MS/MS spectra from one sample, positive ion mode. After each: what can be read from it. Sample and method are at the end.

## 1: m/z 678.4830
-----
678.4793;100 C35H68NO11+ precursor,
661.4533;41 C35H65O11+ loss of NH3,
662.4556;18,
291.2317;6 C19H31O2+,
663.4561;5,
335.2578;4 C21H35O3+,
535.3148;4 C26H47O11+,
121.0619;3,
133.0823;2,
664.4510;1,
617.4247;1,
327.2007;1,
309.1937;1
-----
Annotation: C35H68NO11+; most likely C35H64O11 as [M+NH4]+. No structure assigned. Estimated probability 0.93. It comes off at 1498 s.
Possible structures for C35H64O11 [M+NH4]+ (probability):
- CCCCCCCCCc1ccc(OCCOCCOCCOCCOCCOCCOCCOCCOCCOCCO)cc1: 49%
- CC(C)CCCCCCc1ccc(OCCOCCOCCOCCOCCOCCOCCOCCOCCOCCO)cc1: 4%
- CCCCCCCCCc1ccccc1OCCOCCOCCOCCOCCOCCOCCOCCOCCOCCO: 4%
- CC(C)C(C)CC(C)(C)c1ccc(OCCOCCOCCOCCOCCOCCOCCOCCOCCOCCO)cc1: 4%
- CCCCCCC(C)(C)c1ccc(OCCOCCOCCOCCOCCOCCOCCOCCOCCOCCO)cc1: 4%
- not listed: 35%

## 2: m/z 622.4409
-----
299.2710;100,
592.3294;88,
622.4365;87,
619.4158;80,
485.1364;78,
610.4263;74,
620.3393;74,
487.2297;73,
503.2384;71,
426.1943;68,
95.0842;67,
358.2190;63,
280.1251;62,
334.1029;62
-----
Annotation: Not annotated. It comes off at 1406 s.

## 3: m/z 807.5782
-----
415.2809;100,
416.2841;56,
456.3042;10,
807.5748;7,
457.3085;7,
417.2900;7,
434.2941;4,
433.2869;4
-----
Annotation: Composition C48H80NaO8+; not identified further. Likely class: Steroids and steroid derivatives. Estimated probability 0.97. It comes off at 1223 s.

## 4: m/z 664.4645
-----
664.4634;100 C34H66NO11+ precursor,
647.4380;45 C34H63O11+ loss of NH3,
648.4384;22,
277.2138;9 C18H29O2+,
321.2445;6,
355.2574;5 C24H35O2+,
535.3102;4 C26H47O11+,
353.2100;3 C23H29O3+,
649.4509;3,
121.0683;3,
107.0863;3 C8H11+,
309.1965;2,
133.0913;2,
559.3795;2 C30H55O9+
-----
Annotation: C34H66NO11+; most likely C34H62O11 as [M+NH4]+. No structure assigned. Estimated probability 0.93. It comes off at 1441 s.
Possible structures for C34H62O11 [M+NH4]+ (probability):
- Oxtoxynol-10, CC(C)(C)CC(C)(C)c1ccc(OCCOCCOCCOCCOCCOCCOCCOCCOCCOCCO)cc1: 48%
- CCCCCC(C)(C)c1ccc(OCCOCCOCCOCCOCCOCCOCCOCCOCCOCCO)cc1: 7%
- CCCCCCCCc1ccc(OCCOCCOCCOCCOCCOCCOCCOCCOCCOCCO)cc1: 4%
- CCCCCCCCc1ccccc1OCCOCCOCCOCCOCCOCCOCCOCCOCCOCCO: 4%
- not listed: 37%

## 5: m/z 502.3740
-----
359.2071;100 C18H31O7+,
485.3471;66 C27H49O7+ loss of NH3,
291.2318;42,
133.0849;20,
360.2096;18,
486.3499;17,
121.0649;14 C8H9O+,
335.2589;10,
292.2362;7,
315.1783;7 C16H27O6+,
271.1522;6 C14H23O5+,
502.3721;5 C27H52NO7+ precursor,
107.0508;4,
105.0680;3
-----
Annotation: C27H52NO7+; most likely C27H48O7 as [M+NH4]+. No structure assigned. Estimated probability 0.95. It comes off at 1549 s.
Possible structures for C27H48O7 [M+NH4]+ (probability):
- CCCCCCC(C)(C)c1ccc(OCCOCCOCCOCCOCCOCCO)cc1: 16%
- CCCCCCCCCc1ccc(OCCOCCOCCOCCOCCOCCO)cc1: 4%
- not listed: 80%

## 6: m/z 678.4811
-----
678.4789;100 C35H68NO11+ precursor,
661.4522;53 C35H65O11+ loss of NH3,
662.4551;23,
291.2312;8 C19H31O2+,
133.0853;7 C6H13O3+,
121.0639;6 C8H9O+,
663.4577;5,
535.3124;5 C26H47O11+,
335.2603;5,
617.4252;2 C33H61O10+ loss of C2H7NO,
309.1910;2,
292.2344;2,
536.3125;2,
317.2462;2
-----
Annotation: C35H68NO11+; most likely C35H64O11 as [M+NH4]+. No structure assigned. Estimated probability 0.93. It comes off at 1526 s.
Possible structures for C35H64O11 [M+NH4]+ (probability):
- CCCCCCCCCc1ccc(OCCOCCOCCOCCOCCOCCOCCOCCOCCOCCO)cc1: 49%
- CC(C)CCCCCCc1ccc(OCCOCCOCCOCCOCCOCCOCCOCCOCCOCCO)cc1: 4%
- CCCCCCCCCc1ccccc1OCCOCCOCCOCCOCCOCCOCCOCCOCCOCCO: 4%
- CC(C)C(C)CC(C)(C)c1ccc(OCCOCCOCCOCCOCCOCCOCCOCCOCCOCCO)cc1: 4%
- CCCCCCC(C)(C)c1ccc(OCCOCCOCCOCCOCCOCCOCCOCCOCCOCCO)cc1: 4%
- not listed: 35%

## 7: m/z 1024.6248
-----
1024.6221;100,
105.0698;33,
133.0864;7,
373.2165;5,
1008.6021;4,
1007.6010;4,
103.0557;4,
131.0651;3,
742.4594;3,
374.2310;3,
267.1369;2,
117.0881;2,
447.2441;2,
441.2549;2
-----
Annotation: No annotation. It comes off at 1414 s.

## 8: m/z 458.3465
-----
315.1805;100 C16H27O6+,
441.3195;30 C25H45O6+ loss of NH3,
291.2308;19,
316.1841;17,
121.0630;12 C8H9O+,
133.0861;10,
442.3215;6,
335.2567;4,
271.1538;4
-----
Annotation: C25H48NO6+; most likely C25H44O6 as [M+NH4]+. No structure assigned. Estimated probability 0.93. It comes off at 1555 s.
Possible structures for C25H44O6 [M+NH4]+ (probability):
- CCCCCCC(C)(C)c1ccc(OCCOCCOCCOCCOCCO)cc1: 26%
- CCCCCCCCCc1ccc(OCCOCCOCCOCCOCCO)cc1: 11%
- CCCCCC(C)(CC)c1ccc(OCCOCCOCCOCCOCCO)cc1: 4%
- not listed: 59%

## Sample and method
Source: Bacillus
Instrument: micrOTOF-Q II
Study design: Marine bacteria isolates were grown in A1 liquid medium and extracted with ethyl acetate for molecular networking. Isolates are annotated with insecticidal and cytotoxic activity and origin.
Sample: method: C18 reverse phase, ESI positive, micrOTOF-Q II; extract: ethyl acetate; material: bacterial culture extract; setting: marine, Antarctica; medium: A1 liquid medium; insecticidal activity class: C
Dataset: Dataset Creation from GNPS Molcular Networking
Keywords: Marine, Bacteria
